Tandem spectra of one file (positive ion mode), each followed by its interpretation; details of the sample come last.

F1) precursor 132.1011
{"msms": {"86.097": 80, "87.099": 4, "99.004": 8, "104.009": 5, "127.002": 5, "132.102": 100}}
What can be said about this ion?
Ion C6H14NO2+, likely [M+H]+ of C6H13NO2; structure open. Likely class: Carboxylic acids and derivatives. Estimated probability 0.98. It comes off at 279 s.
Ranked candidates for C6H13NO2 [M+H]+: Leucine, CC(C)CC(N)C(=O)O 0.30 | other 0.70
Assigned peaks: 132.102 precursor | 86.097 C5H12N+ (loss of CH2O2)

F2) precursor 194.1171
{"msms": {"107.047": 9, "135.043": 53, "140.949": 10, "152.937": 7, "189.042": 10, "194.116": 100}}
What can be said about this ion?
The ion is C11H16NO2+. Estimated probability 0.97. It comes off at 281 s.
Assigned peaks: 194.116 precursor | 135.043 C8H7O2+ (loss of C3H9N) | 107.047 C7H7O+ (loss of C4H9NO)

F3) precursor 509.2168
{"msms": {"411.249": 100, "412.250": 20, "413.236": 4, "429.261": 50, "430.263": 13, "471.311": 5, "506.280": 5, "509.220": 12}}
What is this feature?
Ion C24H38NaO8S+, likely [M+Na]+ of C24H38O8S; structure open. Likely class: Steroids and steroid derivatives. Estimated probability 0.95. It comes off at 285 s.
Ranked candidates for C24H38O8S [M+Na]+: CC(CCC(=O)O)C1CCC2C3C(O)CC4CC(OS(=O)(=O)O)CCC4(C)C3CC(=O)C12C (in silico) 0.13 | CC(CCC(=O)O)C1CCC2C3C(OS(=O)(=O)O)CC4CC(=O)CCC4(C)C3CC(O)C12C 0.13 | CC(CCC(=O)O)C1CCC2C3C(=O)CC4CC(O)CCC4(C)C3CC(OS(=O)(=O)O)C12C (in silico) 0.03 | other 0.71
Assigned peaks: 509.220 precursor | 429.261 C24H38NaO5+ (loss of SO3) | 413.236 C22H37O5S+ (loss of C2HNaO3) | 411.249 C24H36NaO4+ (loss of H2O4S)

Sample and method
Organism: Mus musculus
Acquired on: maXis
Preparation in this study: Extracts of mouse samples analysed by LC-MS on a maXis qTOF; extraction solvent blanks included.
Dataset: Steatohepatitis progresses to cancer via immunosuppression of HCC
